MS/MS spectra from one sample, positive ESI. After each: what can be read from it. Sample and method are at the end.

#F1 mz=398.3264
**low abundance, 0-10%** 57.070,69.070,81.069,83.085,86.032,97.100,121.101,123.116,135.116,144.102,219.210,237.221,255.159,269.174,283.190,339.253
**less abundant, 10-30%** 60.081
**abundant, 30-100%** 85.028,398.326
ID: [M+H]+ of CAR 16:1, C23H43NO4 (rule-based lipid annotation).
Peak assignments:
  60.081 C3H10N+
  85.028 C4H5O2+
  339.253 C20H35O4+
  398.326 precursor

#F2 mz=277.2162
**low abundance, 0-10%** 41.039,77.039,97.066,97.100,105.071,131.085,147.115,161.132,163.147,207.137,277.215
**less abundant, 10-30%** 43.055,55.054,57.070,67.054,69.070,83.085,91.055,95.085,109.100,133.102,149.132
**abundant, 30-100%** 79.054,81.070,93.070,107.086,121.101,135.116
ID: Composition C18H29O2+; not identified further. Confidence 1.00.
Peak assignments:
  41.039 C3H5+
  43.055 C3H7+
  55.054 C4H7+
  57.070 C4H9+
  67.054 C5H7+
  69.070 C5H9+
  77.039 C6H5+
  79.054 C6H7+
  81.070 C6H9+
  83.085 C6H11+
  91.055 C7H7+
  93.070 C7H9+
  95.085 C7H11+
  97.066 C6H9O+
  105.071 C8H9+
  107.086 C8H11+
  121.101 C9H13+
  131.085 C10H11+
  133.102 C10H13+
  135.116 C10H15+
  149.132 C11H17+
  161.132 C12H17+
  163.147 C12H19+
  207.137 C13H19O2+
  277.215 precursor

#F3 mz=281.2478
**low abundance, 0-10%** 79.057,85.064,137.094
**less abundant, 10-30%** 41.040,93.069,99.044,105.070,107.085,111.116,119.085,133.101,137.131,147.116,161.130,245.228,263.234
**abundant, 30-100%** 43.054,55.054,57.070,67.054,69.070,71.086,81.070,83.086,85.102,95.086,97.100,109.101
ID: Composition C18H33O2+; not identified further. Confidence 1.00.
Peak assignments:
  43.054 C3H7+
  55.054 C4H7+
  57.070 C4H9+
  67.054 C5H7+
  69.070 C5H9+
  71.086 C5H11+
  81.070 C6H9+
  83.086 C6H11+
  85.064 C5H9O+
  85.102 C6H13+
  93.069 C7H9+
  95.086 C7H11+
  97.100 C7H13+
  99.044 C5H7O2+
  105.070 C8H9+
  107.085 C8H11+
  109.101 C8H13+
  111.116 C8H15+
  119.085 C9H11+
  133.101 C10H13+
  147.116 C11H15+

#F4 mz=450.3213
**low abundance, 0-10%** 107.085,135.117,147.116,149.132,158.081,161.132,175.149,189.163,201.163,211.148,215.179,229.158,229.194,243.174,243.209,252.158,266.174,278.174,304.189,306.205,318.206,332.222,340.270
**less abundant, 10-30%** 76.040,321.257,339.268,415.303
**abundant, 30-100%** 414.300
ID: [M+H]+ of C26H43NO5: Glycoursodeoxycholic acid, CC(CCC(=O)NCC(=O)O)C1CCC2C3C(O)CC4CC(O)CCC4(C)C3CCC12C, or an isomer much like it. Confidence 0.98.
Structure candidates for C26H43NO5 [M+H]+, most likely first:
  glycodeoxycholic acid, CC(CCC(=O)NCC(=O)O)C1CCC2C3CCC4CC(O)CCC4(C)C3CC(O)C12C (30%)
  Glycoursodeoxycholic acid, CC(CCC(=O)NCC(=O)O)C1CCC2C3C(O)CC4CC(O)CCC4(C)C3CCC12C (11%)
  other (59%)
Peak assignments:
  76.040 C2H6NO2+
  135.117 C10H15+
  158.081 C7H12NO3+
  211.148 C16H19+
  215.179 C16H23+
  229.158 C16H21O+
  321.257 C24H33+
  339.268 C24H35O+
  414.300 C26H40NO3+

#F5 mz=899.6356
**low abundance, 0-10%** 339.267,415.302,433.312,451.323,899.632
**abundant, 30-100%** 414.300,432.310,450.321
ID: Composition C52H87N2O10+; not identified further. Confidence 1.00.
Peak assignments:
  414.300 C26H40NO3+
  432.310 C26H42NO4+
  450.321 C26H44NO5+
  899.632 precursor

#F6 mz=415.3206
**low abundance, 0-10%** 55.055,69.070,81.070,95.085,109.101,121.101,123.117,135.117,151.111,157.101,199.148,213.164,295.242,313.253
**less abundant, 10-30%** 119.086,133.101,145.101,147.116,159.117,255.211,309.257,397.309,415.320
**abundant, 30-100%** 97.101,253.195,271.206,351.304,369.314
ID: Composition C27H43O3+; not identified further. Confidence 1.00.
Peak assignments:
  55.055 C4H7+
  69.070 C5H9+
  81.070 C6H9+
  95.085 C7H11+
  97.101 C7H13+
  109.101 C8H13+
  119.086 C9H11+
  121.101 C9H13+
  123.117 C9H15+
  133.101 C10H13+
  135.117 C10H15+
  145.101 C11H13+
  147.116 C11H15+
  151.111 C10H15O+
  157.101 C12H13+
  159.117 C12H15+
  199.148 C15H19+
  213.164 C16H21+
  253.195 C19H25+
  255.211 C19H27+
  271.206 C19H27O+
  295.242 C22H31+
  309.257 C23H33+
  351.304 C26H39+
  369.314 C26H41O+
  397.309 C27H41O2+
  415.320 precursor

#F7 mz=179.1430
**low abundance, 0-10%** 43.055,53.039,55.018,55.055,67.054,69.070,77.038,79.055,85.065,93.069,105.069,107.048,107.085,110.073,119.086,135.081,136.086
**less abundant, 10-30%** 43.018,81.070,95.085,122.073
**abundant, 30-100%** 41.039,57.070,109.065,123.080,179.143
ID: Composition C12H19O+; not identified further. Confidence 1.00.
Peak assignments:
  41.039 C3H5+
  43.018 C2H3O+
  55.055 C4H7+
  57.070 C4H9+
  67.054 C5H7+
  79.055 C6H7+
  81.070 C6H9+
  85.065 C5H9O+
  95.085 C7H11+
  109.065 C7H9O+
  119.086 C9H11+
  122.073 C8H10O+•
  123.080 C8H11O+
  179.143 precursor

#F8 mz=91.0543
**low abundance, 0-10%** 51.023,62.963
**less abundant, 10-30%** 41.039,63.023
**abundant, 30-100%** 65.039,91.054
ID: Composition C7H7+; not identified further. Confidence 0.99.
Peak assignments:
  41.039 C3H5+
  51.023 C4H3+
  63.023 C5H3+
  65.039 C5H5+
  91.054 precursor

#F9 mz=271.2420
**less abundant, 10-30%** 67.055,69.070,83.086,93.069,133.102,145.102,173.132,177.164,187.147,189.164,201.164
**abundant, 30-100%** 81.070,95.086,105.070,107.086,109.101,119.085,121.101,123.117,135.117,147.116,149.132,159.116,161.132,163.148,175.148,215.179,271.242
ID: Composition C20H31+; not identified further. Confidence 1.00.
Peak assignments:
  67.055 C5H7+
  69.070 C5H9+
  81.070 C6H9+
  83.086 C6H11+
  93.069 C7H9+
  95.086 C7H11+
  105.070 C8H9+
  107.086 C8H11+
  109.101 C8H13+
  119.085 C9H11+
  121.101 C9H13+
  123.117 C9H15+
  133.102 C10H13+
  135.117 C10H15+
  145.102 C11H13+
  147.116 C11H15+
  149.132 C11H17+
  159.116 C12H15+
  161.132 C12H17+
  163.148 C12H19+
  173.132 C13H17+
  175.148 C13H19+
  177.164 C13H21+
  187.147 C14H19+
  189.164 C14H21+
  201.164 C15H21+
  215.179 C16H23+
  271.242 precursor

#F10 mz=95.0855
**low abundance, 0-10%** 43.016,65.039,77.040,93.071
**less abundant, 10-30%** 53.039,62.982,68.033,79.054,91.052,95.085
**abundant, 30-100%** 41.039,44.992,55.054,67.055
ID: Composition C7H11+; not identified further. Confidence 1.00.
Peak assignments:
  41.039 C3H5+
  53.039 C4H5+
  55.054 C4H7+
  65.039 C5H5+
  67.055 C5H7+
  79.054 C6H7+
  95.085 precursor

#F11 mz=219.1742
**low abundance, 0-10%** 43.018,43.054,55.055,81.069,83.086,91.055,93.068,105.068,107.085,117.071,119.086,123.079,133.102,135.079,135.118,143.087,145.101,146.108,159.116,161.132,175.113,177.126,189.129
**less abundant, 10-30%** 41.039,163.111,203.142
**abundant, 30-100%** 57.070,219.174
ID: Composition C15H23O+; not identified further. Confidence 1.00.
Structure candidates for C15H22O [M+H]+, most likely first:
  C=C1C=C(C(C)(C)C)C(=O)C(C(C)(C)C)=C1 (17%)
  3,5-Di-tert-butylbenzaldehyde, CC(C)(C)c1cc(C=O)cc(C(C)(C)C)c1 (5%)
  other (78%)
Peak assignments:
  41.039 C3H5+
  57.070 C4H9+
  119.086 C9H11+
  161.132 C12H17+
  163.111 C11H15O+
  203.142 C14H19O+
  219.174 precursor

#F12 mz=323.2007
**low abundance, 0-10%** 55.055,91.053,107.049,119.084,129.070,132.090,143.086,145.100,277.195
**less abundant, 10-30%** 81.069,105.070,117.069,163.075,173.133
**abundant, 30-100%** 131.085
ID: Composition C22H27O2+; not identified further. Confidence 0.99.
Peak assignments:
  81.069 C6H9+
  105.070 C8H9+
  117.069 C9H9+
  131.085 C10H11+
  145.100 C11H13+
  163.075 C10H11O2+
  173.133 C13H17+
  277.195 C21H25+

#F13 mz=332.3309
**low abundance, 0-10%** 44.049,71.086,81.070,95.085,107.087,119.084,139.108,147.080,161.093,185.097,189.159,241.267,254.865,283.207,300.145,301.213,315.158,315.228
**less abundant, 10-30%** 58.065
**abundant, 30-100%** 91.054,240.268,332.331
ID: [M]+ of C23H42N: Benzyl-dimethyl-tetradecylammonium, CCCCCCCCCCCCCC[N+](C)(C)Cc1ccccc1, or an isomer much like it. Likely class: Benzene and substituted derivatives. Confidence 0.96.
Structure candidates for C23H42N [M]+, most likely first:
  Benzyl-dimethyl-tetradecylammonium, CCCCCCCCCCCCCC[N+](C)(C)Cc1ccccc1 (96%)
  other (4%)
Peak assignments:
  58.065 C3H8N+
  91.054 C7H7+
  240.268 C16H34N+
  332.331 precursor

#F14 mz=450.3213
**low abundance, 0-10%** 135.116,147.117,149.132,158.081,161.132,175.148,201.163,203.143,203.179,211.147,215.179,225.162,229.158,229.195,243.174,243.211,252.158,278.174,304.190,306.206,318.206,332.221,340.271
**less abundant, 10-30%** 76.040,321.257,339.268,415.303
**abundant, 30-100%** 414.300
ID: [M+H]+ of C26H43NO5: Glycoursodeoxycholic acid, CC(CCC(=O)NCC(=O)O)C1CCC2C3C(O)CC4CC(O)CCC4(C)C3CCC12C, or an isomer much like it. Confidence 0.98.
Structure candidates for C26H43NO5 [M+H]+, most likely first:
  glycodeoxycholic acid, CC(CCC(=O)NCC(=O)O)C1CCC2C3CCC4CC(O)CCC4(C)C3CC(O)C12C (30%)
  Glycoursodeoxycholic acid, CC(CCC(=O)NCC(=O)O)C1CCC2C3C(O)CC4CC(O)CCC4(C)C3CCC12C (11%)
  other (59%)
Peak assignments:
  76.040 C2H6NO2+
  158.081 C7H12NO3+
  215.179 C16H23+
  321.257 C24H33+
  339.268 C24H35O+
  414.300 C26H40NO3+

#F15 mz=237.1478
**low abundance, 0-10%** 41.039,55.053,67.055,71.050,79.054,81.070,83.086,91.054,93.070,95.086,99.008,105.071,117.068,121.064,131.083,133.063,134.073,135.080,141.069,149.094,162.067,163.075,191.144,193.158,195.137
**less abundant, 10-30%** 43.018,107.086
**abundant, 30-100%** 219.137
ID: Ion C14H21O3+, likely [M+H]+ of C14H20O3; structure open. Confidence 0.75.
Structure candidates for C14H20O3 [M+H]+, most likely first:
  CCCCCc1oc(C=CC(=O)O)c(C)c1C (in silico) (17%)
  other (83%)
Peak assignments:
  41.039 C3H5+
  43.018 C2H3O+
  107.086 C8H11+
  121.064 C8H9O+
  135.080 C9H11O+
  163.075 C10H11O2+
  195.137 C12H19O2+
  219.137 C14H19O2+

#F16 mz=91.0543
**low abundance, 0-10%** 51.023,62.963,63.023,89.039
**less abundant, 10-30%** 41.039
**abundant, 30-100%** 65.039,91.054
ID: Composition C7H7+; not identified further. Confidence 0.99.
Peak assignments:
  41.039 C3H5+
  51.023 C4H3+
  63.023 C5H3+
  65.039 C5H5+
  91.054 precursor

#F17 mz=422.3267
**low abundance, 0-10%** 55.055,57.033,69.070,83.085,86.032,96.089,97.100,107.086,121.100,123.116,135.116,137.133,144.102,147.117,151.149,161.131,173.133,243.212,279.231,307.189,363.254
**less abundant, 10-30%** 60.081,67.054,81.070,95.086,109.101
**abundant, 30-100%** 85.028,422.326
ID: CAR 18:3, C25H43NO4, [M+H]+; acylcarnitine by its class-specific fragments.
Peak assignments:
  60.081 C3H10N+
  67.054 C5H7+
  81.070 C6H9+
  85.028 C4H5O2+
  95.086 C7H11+
  109.101 C8H13+
  123.116 C9H15+
  137.133 C10H17+
  144.102 C7H14NO2+
  422.326 precursor

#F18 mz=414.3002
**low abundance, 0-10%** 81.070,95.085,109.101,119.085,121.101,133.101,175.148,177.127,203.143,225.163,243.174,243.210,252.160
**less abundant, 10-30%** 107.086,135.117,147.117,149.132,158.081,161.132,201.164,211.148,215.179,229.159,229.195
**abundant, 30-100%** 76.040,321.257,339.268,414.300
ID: Composition C26H40NO3+; not identified further. Confidence 1.00.
Peak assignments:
  76.040 C2H6NO2+
  81.070 C6H9+
  95.085 C7H11+
  107.086 C8H11+
  109.101 C8H13+
  119.085 C9H11+
  121.101 C9H13+
  133.101 C10H13+
  135.117 C10H15+
  147.117 C11H15+
  149.132 C11H17+
  158.081 C7H12NO3+
  161.132 C12H17+
  175.148 C13H19+
  177.127 C12H17O+
  201.164 C15H21+
  203.143 C14H19O+
  211.148 C16H19+
  215.179 C16H23+
  225.163 C17H21+
  229.159 C16H21O+
  229.195 C17H25+
  243.174 C17H23O+
  243.210 C18H27+
  252.160 C14H22NO3+
  321.257 C24H33+
  339.268 C24H35O+
  414.300 precursor

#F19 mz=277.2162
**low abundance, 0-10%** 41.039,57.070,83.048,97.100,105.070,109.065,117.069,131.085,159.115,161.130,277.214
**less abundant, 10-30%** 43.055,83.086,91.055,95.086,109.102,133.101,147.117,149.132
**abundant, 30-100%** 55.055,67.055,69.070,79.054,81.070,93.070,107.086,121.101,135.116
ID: Composition C18H29O2+; not identified further. Likely class: Fatty Acyls. Confidence 1.00.
Peak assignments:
  41.039 C3H5+
  43.055 C3H7+
  55.055 C4H7+
  57.070 C4H9+
  67.055 C5H7+
  69.070 C5H9+
  79.054 C6H7+
  81.070 C6H9+
  83.048 C5H7O+
  83.086 C6H11+
  91.055 C7H7+
  93.070 C7H9+
  95.086 C7H11+
  97.100 C7H13+
  105.070 C8H9+
  107.086 C8H11+
  109.065 C7H9O+
  109.102 C8H13+
  117.069 C9H9+
  121.101 C9H13+
  131.085 C10H11+
  133.101 C10H13+
  135.116 C10H15+
  147.117 C11H15+
  149.132 C11H17+
  277.214 precursor

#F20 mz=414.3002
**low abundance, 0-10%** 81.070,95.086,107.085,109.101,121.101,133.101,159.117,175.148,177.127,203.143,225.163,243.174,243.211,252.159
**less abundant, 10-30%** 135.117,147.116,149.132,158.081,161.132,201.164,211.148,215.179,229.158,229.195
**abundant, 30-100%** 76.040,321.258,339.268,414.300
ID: Composition C26H40NO3+; not identified further. Confidence 1.00.
Peak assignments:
  76.040 C2H6NO2+
  81.070 C6H9+
  95.086 C7H11+
  107.085 C8H11+
  109.101 C8H13+
  121.101 C9H13+
  133.101 C10H13+
  135.117 C10H15+
  147.116 C11H15+
  149.132 C11H17+
  158.081 C7H12NO3+
  159.117 C12H15+
  161.132 C12H17+
  175.148 C13H19+
  177.127 C12H17O+
  201.164 C15H21+
  203.143 C14H19O+
  211.148 C16H19+
  215.179 C16H23+
  225.163 C17H21+
  229.158 C16H21O+
  229.195 C17H25+
  243.174 C17H23O+
  243.211 C18H27+
  252.159 C14H22NO3+
  321.258 C24H33+
  339.268 C24H35O+
  414.300 precursor

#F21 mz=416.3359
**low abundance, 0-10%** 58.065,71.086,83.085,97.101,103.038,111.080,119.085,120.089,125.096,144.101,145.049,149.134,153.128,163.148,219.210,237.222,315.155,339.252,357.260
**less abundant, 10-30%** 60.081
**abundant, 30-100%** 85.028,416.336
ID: Level 3: CAR 16:0;O | C23H45NO5 | [M+H]+.
Peak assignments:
  60.081 C3H10N+
  85.028 C4H5O2+
  145.049 C6H9O4+
  416.336 precursor

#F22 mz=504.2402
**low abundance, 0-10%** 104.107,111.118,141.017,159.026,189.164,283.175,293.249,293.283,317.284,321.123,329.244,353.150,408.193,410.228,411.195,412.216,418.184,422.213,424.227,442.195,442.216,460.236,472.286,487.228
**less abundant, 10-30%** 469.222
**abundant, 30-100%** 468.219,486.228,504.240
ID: Unknown.

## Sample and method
Organism: Homo sapiens
Acquired on: 6545 Q-TOF LC/MS
Study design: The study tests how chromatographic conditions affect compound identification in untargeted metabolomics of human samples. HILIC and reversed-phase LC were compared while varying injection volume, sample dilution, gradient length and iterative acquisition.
Sample metadata: dose: 20 uL injection
Project: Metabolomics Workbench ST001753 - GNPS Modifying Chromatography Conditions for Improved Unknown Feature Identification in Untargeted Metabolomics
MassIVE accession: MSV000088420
